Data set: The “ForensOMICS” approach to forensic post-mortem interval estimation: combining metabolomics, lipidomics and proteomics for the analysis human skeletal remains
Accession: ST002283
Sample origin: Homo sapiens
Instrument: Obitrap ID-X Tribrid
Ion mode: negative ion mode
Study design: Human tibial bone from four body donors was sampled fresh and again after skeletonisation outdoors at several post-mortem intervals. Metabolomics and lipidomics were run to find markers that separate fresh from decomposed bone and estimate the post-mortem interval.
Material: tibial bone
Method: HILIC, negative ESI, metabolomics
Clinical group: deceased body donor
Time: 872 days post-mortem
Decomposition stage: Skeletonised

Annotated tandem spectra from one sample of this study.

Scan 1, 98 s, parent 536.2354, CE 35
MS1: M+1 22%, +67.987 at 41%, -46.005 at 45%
strong (>30%): 240.1343 [C11H18N3O3-] 460.2190 [C22H30N5O6-] 490.2295 [C23H32N5O7-]
medium (5-30%): 112.9848 138.8604 141.0410 201.8095 222.1237 [C11H16N3O2-] 230.1039 249.8533 336.3832 354.1753 436.9290
Call: The ion is C24H34N5O9-. Likely class: Polypeptides. (p = 1.00)

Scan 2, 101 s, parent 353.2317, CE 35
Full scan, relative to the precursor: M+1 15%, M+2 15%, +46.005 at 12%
strong (>30%): 307.1899 [C18H27O4-] 353.2320 [C20H33O5- precursor]
medium (5-30%): 111.0808 [C7H11O-] 113.0966 [C7H13O-] 125.0965 [C8H13O-] 137.0964 [C9H13O-] 149.0962 [C10H13O-] 151.1120 [C10H15O-] 167.1068 [C10H15O2-] 185.1176 [C10H17O3-] 209.1172 [C12H17O3-] 223.1328 [C13H19O3-] 235.1328 [C14H19O3-] 265.1795 [C16H25O3-] 289.1796 [C18H25O3-] 317.2107 [C20H29O3-] 335.2216 [C20H31O4-]
weak (<5%): 97.0653 [C6H9O-] 99.0811 [C6H11O-] 109.0650 [C7H9O-] 123.0808 157.0861 [C8H13O3-] 163.1118 [C11H15O-] 165.1279 [C11H17O-] 169.0864 [C9H13O3-] 171.1019 [C9H15O3-] 193.0865 [C11H13O3-] 193.1226 [C12H17O2-] 195.1015 [C11H15O3-] 285.2061 [C16H29O4-] 291.1954 [C18H27O3-] 291.2312 [C19H31O2-] 306.9419 309.2055 [C18H29O4-] 309.2417 [C19H33O3-] 335.2009
Call: The ion is C20H33O5-. (p = 0.98)

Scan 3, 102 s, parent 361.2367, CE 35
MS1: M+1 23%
strong (>30%): 361.2368 [C22H33O4- precursor]
medium (5-30%): 61.9877 113.0963 [C7H13O-] 157.0862 [C8H13O3-] 171.1017 [C9H15O3-] 201.1121 [C10H17O4-] 209.1171 [C12H17O3-] 235.1327 [C14H19O3-] 247.1324 [C15H19O3-] 297.2415 315.2512 343.2262 [C22H31O3-]
weak (<5%): 90.0739 97.0651 [C6H9O-] 103.0413 125.0962 [C8H13O-] 149.0963 [C10H13O-] 177.0894 183.1014 [C10H15O3-] 191.1435 [C13H19O-] 200.8345 206.1303 207.1380 [C13H19O2-] 231.1226 236.1040 245.8457 250.1202 263.1641 [C16H23O3-] 285.8795 293.1747 [C17H25O4-] 297.8290 299.2367 [C21H31O-] 313.2365 325.1989 325.2177 [C22H29O2-] 348.9439
Call: The ion is C22H33O4-. (p = 0.99)

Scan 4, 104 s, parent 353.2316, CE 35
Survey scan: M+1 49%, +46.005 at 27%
strong (>30%): 307.1889 [C18H27O4-] 353.2307 [C20H33O5- precursor]
medium (5-30%): 113.0966 [C7H13O-] 137.0963 [C9H13O-] 149.0958 [C10H13O-] 151.1118 [C10H15O-] 157.0859 [C8H13O3-] 167.1066 [C10H15O2-] 171.1016 [C9H15O3-] 183.1013 [C10H15O3-] 185.1168 [C10H17O3-] 201.1115 [C10H17O4-] 209.1166 [C12H17O3-] 223.1322 [C13H19O3-] 265.1792 [C16H25O3-] 267.1943 [C16H27O3-] 285.2046 [C16H29O4-] 289.1773 [C18H25O3-] 291.1941 [C18H27O3-] 291.2308 [C19H31O2-] 293.2104 [C18H29O3-] 306.9424 309.2413 [C19H33O3-] 317.2101 [C20H29O3-] 335.2202 [C20H31O4-]
weak (<5%): 71.0133 [C3H3O2-] 109.0653 [C7H9O-] 111.0809 [C7H11O-] 125.0965 [C8H13O-] 151.1227 153.0657 183.1370 [C11H19O2-] 193.1579 [C13H21O-] 211.1331 [C12H19O3-] 289.8848 325.1842
Call: The ion is C20H33O5-. (p = 0.98)

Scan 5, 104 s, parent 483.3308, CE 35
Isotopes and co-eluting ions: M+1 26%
strong (>30%): 171.1018 [C9H15O3-] 311.2213 [C18H31O4-] 483.3311 [C27H47O7- precursor]
medium (5-30%): 125.0964 [C8H13O-] 187.0968 [C9H15O4-] 211.1329 [C12H19O3-] 293.2108 [C18H29O3-] 295.2262 [C18H31O3-] 313.2367 [C18H33O4-] 329.2319 [C18H33O5-]
weak (<5%): 127.1120 139.1122 143.0819 153.0911 183.1378 185.1172 197.1172 199.1334 418.9577 437.2523 465.3208
Call: The ion is C27H47O7-. (p = 0.93)

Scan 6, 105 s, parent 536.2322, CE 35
strong (>30%): 240.1340 [C11H18N3O3-] 460.2182 [C22H30N5O6-] 490.2287 [C23H32N5O7-]
medium (5-30%): 85.0458 108.1239 116.9020 183.9521 212.1036 [C9H14N3O3-] 222.1118 [C12H16NO3-] 222.1238 [C11H16N3O2-] 293.2100 [C18H29O3-] 294.2141 295.2264 [C18H31O3-] 358.0962 [C12H16N5O8-] 527.2715
Call: The ion is C24H34N5O9-. (p = 1.00)

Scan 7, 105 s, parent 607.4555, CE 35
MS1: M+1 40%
strong (>30%): 607.4557 [C36H63O7- precursor]
medium (5-30%): 293.2109 [C18H29O3-] 295.2263 [C18H31O3-] 311.2213 [C18H31O4-] 313.2369 [C18H33O4-] 589.4462 [C36H61O6-]
weak (<5%): 84.0912 99.0810 112.9848 113.0966 [C7H13O-] 125.0964 139.1122 [C9H15O-] 147.8683 171.1018 [C9H15O3-] 183.1384 [C11H19O2-] 185.1172 [C10H17O3-] 195.1377 [C12H19O2-] 201.1125 [C10H17O4-] 211.1333 [C12H19O3-] 221.1540 [C14H21O2-] 236.1040 275.2001 277.1832 277.2159 [C18H29O2-] 291.1957 [C18H27O3-] 293.1744 [C17H25O4-] 294.2139 297.1512 [C19H21O3-] 305.2447 [C20H33O2-] 329.2315 [C18H33O5-] 417.3351 [C27H45O3-] 435.3461 [C27H47O4-] 477.3555 [C29H49O5-] 486.0464 507.3662 [C30H51O6-] 571.4362 [C36H59O5-]
Call: The ion is C36H63O7-. (p = 0.96)

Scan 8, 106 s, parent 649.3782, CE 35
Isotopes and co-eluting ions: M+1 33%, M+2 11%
strong (>30%): 169.1227 [C10H17O2-] 205.0708 [C8H13O6-] 479.2479 [C22H39O11-] 649.3774 [C32H57O13- precursor]
medium (5-30%): 101.0239 [C4H5O3-] 112.9850 115.0395 [C5H7O3-] 131.0343 [C5H7O4-] 143.0343 [C6H7O4-] 145.0500 [C6H9O4-] 163.0605 [C6H11O5-] 293.2108 [C18H29O3-] 295.2268 [C18H31O3-] 311.2212 [C18H31O4-] 313.2369 [C18H33O4-] 315.2528 [C18H35O4-] 335.2193 [C20H31O4-] 337.2364 [C20H33O4-] 339.2525 [C20H35O4-]
weak (<5%): 85.0291 87.0083 [C3H3O3-] 87.0446 89.0240 103.0396 127.0395 [C6H7O3-] 156.9534 171.1019 185.1171 187.1329 207.0998 221.1148 247.0811 277.1826 315.1937 [C20H27O3-] 317.2090 [C20H29O3-] 333.2034 [C20H29O4-]
Call: The ion is C32H57O13-. (p = 1.00)
